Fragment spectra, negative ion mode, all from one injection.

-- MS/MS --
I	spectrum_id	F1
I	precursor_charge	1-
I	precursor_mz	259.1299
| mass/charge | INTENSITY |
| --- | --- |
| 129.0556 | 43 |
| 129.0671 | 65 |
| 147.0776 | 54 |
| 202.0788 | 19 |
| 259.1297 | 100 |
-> Ion formula C11H19N2O5-; adduct and structure open. Class: Carboxylic acids and derivatives.
Peak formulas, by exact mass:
129.0556 C6H9O3-
129.0671 C5H9N2O2-
147.0776 C5H11N2O3-
259.1297 precursor

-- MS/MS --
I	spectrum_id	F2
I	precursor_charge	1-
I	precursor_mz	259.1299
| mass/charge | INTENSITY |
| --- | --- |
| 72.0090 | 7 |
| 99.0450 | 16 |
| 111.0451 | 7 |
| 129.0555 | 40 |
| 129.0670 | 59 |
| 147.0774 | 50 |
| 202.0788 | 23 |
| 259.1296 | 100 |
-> Ion formula C11H19N2O5-; adduct and structure open. Class: Carboxylic acids and derivatives.
Peak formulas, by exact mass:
72.0090 C2H2NO2-
99.0450 C5H7O2-
111.0451 C6H7O2-
129.0555 C6H9O3-
129.0670 C5H9N2O2-
147.0774 C5H11N2O3-
259.1296 precursor

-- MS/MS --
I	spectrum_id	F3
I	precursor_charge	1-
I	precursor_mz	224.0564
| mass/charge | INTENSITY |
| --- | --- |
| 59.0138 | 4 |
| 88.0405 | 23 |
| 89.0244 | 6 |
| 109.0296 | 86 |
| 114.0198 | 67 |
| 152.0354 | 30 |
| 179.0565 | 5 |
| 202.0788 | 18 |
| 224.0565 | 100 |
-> Ion formula C10H10NO5-; adduct and structure open.
Peak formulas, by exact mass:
59.0138 C2H3O2-
88.0405 C3H6NO2-
89.0244 C3H5O3-
109.0296 C6H5O2-
114.0198 C4H4NO3-
152.0354 C7H6NO3-
224.0565 precursor

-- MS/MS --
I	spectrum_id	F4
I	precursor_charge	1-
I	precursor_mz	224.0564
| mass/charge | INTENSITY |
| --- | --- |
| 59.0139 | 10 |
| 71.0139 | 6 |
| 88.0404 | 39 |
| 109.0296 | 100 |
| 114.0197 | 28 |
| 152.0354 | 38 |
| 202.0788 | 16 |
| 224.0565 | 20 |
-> Ion formula C10H10NO5-; adduct and structure open.
Peak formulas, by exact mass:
59.0139 C2H3O2-
71.0139 C3H3O2-
88.0404 C3H6NO2-
109.0296 C6H5O2-
114.0197 C4H4NO3-
152.0354 C7H6NO3-
224.0565 precursor

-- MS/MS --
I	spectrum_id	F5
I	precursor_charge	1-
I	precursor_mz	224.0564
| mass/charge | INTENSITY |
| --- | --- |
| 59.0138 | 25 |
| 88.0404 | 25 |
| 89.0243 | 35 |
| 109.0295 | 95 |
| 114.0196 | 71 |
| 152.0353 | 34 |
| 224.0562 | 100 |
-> Ion formula C10H10NO5-; adduct and structure open.
Peak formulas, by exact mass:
59.0138 C2H3O2-
88.0404 C3H6NO2-
89.0243 C3H5O3-
109.0295 C6H5O2-
114.0196 C4H4NO3-
152.0353 C7H6NO3-
224.0562 precursor

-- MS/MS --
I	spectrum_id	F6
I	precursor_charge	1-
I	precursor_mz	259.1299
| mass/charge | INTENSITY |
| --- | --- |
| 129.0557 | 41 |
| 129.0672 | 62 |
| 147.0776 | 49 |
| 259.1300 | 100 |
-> Ion formula C11H19N2O5-; adduct and structure open. Class: Carboxylic acids and derivatives.
Peak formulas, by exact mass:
129.0557 C6H9O3-
129.0672 C5H9N2O2-
147.0776 C5H11N2O3-
259.1300 precursor

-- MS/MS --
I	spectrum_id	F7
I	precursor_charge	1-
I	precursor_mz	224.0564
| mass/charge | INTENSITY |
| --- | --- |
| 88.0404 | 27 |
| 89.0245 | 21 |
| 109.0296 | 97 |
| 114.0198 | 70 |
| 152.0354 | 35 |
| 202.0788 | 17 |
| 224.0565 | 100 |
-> Ion formula C10H10NO5-; adduct and structure open.
Peak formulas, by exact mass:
88.0404 C3H6NO2-
89.0245 C3H5O3-
109.0296 C6H5O2-
114.0198 C4H4NO3-
152.0354 C7H6NO3-
224.0565 precursor

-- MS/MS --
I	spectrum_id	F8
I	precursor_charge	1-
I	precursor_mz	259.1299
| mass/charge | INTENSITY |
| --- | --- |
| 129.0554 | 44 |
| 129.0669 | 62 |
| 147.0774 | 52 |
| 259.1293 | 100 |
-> Ion formula C11H19N2O5-; adduct and structure open.
Peak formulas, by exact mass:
129.0554 C6H9O3-
129.0669 C5H9N2O2-
147.0774 C5H11N2O3-
259.1293 precursor

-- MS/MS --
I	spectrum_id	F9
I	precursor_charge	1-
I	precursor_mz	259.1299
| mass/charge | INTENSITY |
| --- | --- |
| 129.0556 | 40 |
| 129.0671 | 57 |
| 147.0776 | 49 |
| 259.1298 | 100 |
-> Ion formula C11H19N2O5-; adduct and structure open.
Peak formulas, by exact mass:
129.0556 C6H9O3-
129.0671 C5H9N2O2-
147.0776 C5H11N2O3-
259.1298 precursor

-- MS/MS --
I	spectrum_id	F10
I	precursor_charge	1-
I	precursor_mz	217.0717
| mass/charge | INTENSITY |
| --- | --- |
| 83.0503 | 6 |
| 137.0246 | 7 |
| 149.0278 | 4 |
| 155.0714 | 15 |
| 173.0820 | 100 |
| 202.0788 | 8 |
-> C9H13O6-; most likely C9H14O6 as [M-H]-. No structure assigned.
Peak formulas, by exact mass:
83.0503 C5H7O-
137.0246 C7H5O3-
155.0714 C8H11O3-
173.0820 C8H13O4-

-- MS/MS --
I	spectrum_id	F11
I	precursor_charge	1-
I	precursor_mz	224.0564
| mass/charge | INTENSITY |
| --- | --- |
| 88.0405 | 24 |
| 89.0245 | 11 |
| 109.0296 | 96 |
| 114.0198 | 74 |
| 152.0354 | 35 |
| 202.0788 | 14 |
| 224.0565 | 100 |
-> Ion formula C10H10NO5-; adduct and structure open.
Peak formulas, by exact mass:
88.0405 C3H6NO2-
89.0245 C3H5O3-
109.0296 C6H5O2-
114.0198 C4H4NO3-
152.0354 C7H6NO3-
224.0565 precursor

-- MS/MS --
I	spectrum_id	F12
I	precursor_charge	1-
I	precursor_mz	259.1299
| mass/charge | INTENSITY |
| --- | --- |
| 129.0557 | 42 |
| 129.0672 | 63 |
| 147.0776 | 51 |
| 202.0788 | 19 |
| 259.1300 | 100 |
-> Ion formula C11H19N2O5-; adduct and structure open.
Peak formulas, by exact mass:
129.0557 C6H9O3-
129.0672 C5H9N2O2-
147.0776 C5H11N2O3-
259.1300 precursor

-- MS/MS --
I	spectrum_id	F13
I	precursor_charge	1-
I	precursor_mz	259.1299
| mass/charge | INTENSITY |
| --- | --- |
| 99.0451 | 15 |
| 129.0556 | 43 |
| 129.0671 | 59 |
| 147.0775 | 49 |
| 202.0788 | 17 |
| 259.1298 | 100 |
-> Ion formula C11H19N2O5-; adduct and structure open.
Peak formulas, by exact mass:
99.0451 C5H7O2-
129.0556 C6H9O3-
129.0671 C5H9N2O2-
147.0775 C5H11N2O3-
259.1298 precursor

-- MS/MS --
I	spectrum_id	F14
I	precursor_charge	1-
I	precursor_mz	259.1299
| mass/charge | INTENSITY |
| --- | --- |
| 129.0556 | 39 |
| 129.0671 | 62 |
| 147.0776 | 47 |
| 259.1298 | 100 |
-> Ion formula C11H19N2O5-; adduct and structure open.
Peak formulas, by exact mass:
129.0556 C6H9O3-
129.0671 C5H9N2O2-
147.0776 C5H11N2O3-
259.1298 precursor

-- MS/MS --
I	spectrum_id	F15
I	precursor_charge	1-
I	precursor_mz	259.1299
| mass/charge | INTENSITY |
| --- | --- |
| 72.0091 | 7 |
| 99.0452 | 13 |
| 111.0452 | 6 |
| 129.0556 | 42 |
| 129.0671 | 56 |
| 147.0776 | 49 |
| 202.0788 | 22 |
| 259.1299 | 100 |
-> Ion formula C11H19N2O5-; adduct and structure open.
Peak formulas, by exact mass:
72.0091 C2H2NO2-
99.0452 C5H7O2-
111.0452 C6H7O2-
129.0556 C6H9O3-
129.0671 C5H9N2O2-
147.0776 C5H11N2O3-
259.1299 precursor

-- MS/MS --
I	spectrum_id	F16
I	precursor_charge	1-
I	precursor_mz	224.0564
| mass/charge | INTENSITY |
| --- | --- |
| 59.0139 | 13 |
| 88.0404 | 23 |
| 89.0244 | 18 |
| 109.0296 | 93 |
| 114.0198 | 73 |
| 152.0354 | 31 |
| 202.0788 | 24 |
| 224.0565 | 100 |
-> Ion formula C10H10NO5-; adduct and structure open.
Peak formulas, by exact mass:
59.0139 C2H3O2-
88.0404 C3H6NO2-
89.0244 C3H5O3-
109.0296 C6H5O2-
114.0198 C4H4NO3-
152.0354 C7H6NO3-
224.0565 precursor

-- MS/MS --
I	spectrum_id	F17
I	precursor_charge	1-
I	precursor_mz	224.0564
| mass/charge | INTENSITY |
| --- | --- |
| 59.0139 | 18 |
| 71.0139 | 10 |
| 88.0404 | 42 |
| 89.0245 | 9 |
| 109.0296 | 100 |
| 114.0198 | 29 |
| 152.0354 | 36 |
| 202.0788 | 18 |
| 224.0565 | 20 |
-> Ion formula C10H10NO5-; adduct and structure open.
Peak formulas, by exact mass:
59.0139 C2H3O2-
71.0139 C3H3O2-
88.0404 C3H6NO2-
89.0245 C3H5O3-
109.0296 C6H5O2-
114.0198 C4H4NO3-
152.0354 C7H6NO3-
224.0565 precursor

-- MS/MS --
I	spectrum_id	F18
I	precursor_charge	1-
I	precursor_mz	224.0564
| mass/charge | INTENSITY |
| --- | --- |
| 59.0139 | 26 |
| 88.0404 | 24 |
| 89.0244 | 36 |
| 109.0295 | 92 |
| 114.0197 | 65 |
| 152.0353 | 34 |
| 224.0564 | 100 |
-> Ion formula C10H10NO5-; adduct and structure open.
Peak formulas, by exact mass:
59.0139 C2H3O2-
88.0404 C3H6NO2-
89.0244 C3H5O3-
109.0295 C6H5O2-
114.0197 C4H4NO3-
152.0353 C7H6NO3-
224.0564 precursor

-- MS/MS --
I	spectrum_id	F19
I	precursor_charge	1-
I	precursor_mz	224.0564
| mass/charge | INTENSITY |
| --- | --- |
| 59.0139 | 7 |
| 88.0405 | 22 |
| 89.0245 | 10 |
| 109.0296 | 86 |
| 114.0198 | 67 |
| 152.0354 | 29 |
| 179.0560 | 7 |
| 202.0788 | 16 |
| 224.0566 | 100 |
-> Ion formula C10H10NO5-; adduct and structure open.
Peak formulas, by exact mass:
59.0139 C2H3O2-
88.0405 C3H6NO2-
89.0245 C3H5O3-
109.0296 C6H5O2-
114.0198 C4H4NO3-
152.0354 C7H6NO3-
224.0566 precursor

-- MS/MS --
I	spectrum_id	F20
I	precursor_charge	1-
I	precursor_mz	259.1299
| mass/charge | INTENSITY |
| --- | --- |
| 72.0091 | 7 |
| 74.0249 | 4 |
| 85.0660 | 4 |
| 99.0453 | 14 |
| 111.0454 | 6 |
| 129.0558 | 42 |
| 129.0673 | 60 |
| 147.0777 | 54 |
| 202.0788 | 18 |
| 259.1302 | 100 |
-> Ion formula C11H19N2O5-; adduct and structure open.
Peak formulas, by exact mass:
72.0091 C2H2NO2-
74.0249 C2H4NO2-
85.0660 C5H9O-
99.0453 C5H7O2-
111.0454 C6H7O2-
129.0558 C6H9O3-
129.0673 C5H9N2O2-
147.0777 C5H11N2O3-
259.1302 precursor

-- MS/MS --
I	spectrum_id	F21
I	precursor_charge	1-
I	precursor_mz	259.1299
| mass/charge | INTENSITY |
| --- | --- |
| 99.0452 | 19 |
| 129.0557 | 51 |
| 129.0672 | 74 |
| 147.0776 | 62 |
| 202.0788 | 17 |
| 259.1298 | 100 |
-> Ion formula C11H19N2O5-; adduct and structure open.
Peak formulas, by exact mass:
99.0452 C5H7O2-
129.0557 C6H9O3-
129.0672 C5H9N2O2-
147.0776 C5H11N2O3-
259.1298 precursor

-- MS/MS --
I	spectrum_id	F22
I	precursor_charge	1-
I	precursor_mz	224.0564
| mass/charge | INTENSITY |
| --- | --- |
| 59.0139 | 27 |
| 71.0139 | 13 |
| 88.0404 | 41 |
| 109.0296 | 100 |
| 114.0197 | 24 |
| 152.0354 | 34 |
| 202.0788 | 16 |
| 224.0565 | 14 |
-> Ion formula C10H10NO5-; adduct and structure open.
Peak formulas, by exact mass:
59.0139 C2H3O2-
71.0139 C3H3O2-
88.0404 C3H6NO2-
109.0296 C6H5O2-
114.0197 C4H4NO3-
152.0354 C7H6NO3-
224.0565 precursor

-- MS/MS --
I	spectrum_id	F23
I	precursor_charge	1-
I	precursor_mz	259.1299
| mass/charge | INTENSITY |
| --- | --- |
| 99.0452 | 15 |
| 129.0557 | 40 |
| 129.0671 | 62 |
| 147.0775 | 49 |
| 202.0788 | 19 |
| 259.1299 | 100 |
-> Ion formula C11H19N2O5-; adduct and structure open.
Peak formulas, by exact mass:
99.0452 C5H7O2-
129.0557 C6H9O3-
129.0671 C5H9N2O2-
147.0775 C5H11N2O3-
259.1299 precursor

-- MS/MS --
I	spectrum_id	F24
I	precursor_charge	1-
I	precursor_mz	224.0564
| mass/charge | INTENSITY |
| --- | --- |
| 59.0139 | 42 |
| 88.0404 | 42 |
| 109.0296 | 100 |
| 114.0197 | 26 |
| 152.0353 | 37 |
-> Ion formula C10H10NO5-; adduct and structure open.
Peak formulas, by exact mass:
59.0139 C2H3O2-
88.0404 C3H6NO2-
109.0296 C6H5O2-
114.0197 C4H4NO3-
152.0353 C7H6NO3-

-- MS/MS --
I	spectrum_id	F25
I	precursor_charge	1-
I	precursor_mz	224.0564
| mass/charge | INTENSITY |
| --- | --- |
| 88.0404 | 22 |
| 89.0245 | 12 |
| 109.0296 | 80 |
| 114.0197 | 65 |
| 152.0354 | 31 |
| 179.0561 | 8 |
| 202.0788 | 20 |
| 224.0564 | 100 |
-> Ion formula C10H10NO5-; adduct and structure open.
Peak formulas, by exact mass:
88.0404 C3H6NO2-
89.0245 C3H5O3-
109.0296 C6H5O2-
114.0197 C4H4NO3-
152.0354 C7H6NO3-
224.0564 precursor

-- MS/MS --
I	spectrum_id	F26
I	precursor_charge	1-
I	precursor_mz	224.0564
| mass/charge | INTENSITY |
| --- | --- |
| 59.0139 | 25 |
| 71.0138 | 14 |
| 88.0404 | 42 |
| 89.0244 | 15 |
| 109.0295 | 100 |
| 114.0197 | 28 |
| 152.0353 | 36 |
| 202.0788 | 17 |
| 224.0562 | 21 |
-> Ion formula C10H10NO5-; adduct and structure open.
Peak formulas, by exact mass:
59.0139 C2H3O2-
71.0138 C3H3O2-
88.0404 C3H6NO2-
89.0244 C3H5O3-
109.0295 C6H5O2-
114.0197 C4H4NO3-
152.0353 C7H6NO3-
224.0562 precursor

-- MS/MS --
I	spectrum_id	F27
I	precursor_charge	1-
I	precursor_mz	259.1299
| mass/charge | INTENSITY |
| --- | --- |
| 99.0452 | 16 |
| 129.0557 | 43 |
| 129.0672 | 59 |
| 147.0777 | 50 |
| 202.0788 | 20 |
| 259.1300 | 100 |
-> Ion formula C11H19N2O5-; adduct and structure open.
Peak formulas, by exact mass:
99.0452 C5H7O2-
129.0557 C6H9O3-
129.0672 C5H9N2O2-
147.0777 C5H11N2O3-
259.1300 precursor

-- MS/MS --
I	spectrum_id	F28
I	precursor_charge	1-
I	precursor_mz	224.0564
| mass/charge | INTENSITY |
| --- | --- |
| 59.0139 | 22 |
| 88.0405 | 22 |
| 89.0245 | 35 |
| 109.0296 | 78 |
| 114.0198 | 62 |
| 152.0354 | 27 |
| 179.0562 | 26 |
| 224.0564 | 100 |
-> Ion formula C10H10NO5-; adduct and structure open.
Peak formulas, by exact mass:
59.0139 C2H3O2-
88.0405 C3H6NO2-
89.0245 C3H5O3-
109.0296 C6H5O2-
114.0198 C4H4NO3-
152.0354 C7H6NO3-
224.0564 precursor

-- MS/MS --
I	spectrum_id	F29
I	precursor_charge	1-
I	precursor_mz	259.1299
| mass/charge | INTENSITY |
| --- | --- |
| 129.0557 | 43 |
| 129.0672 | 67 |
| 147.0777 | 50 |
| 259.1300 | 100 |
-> Ion formula C11H19N2O5-; adduct and structure open.
Peak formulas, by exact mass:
129.0557 C6H9O3-
129.0672 C5H9N2O2-
147.0777 C5H11N2O3-
259.1300 precursor

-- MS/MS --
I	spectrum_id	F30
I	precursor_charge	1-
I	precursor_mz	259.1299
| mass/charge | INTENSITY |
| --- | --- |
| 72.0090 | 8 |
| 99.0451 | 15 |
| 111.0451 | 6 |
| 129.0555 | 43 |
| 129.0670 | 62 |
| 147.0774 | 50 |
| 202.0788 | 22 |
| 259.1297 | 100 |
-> Ion formula C11H19N2O5-; adduct and structure open.
Peak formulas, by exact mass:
72.0090 C2H2NO2-
99.0451 C5H7O2-
111.0451 C6H7O2-
129.0555 C6H9O3-
129.0670 C5H9N2O2-
147.0774 C5H11N2O3-
259.1297 precursor
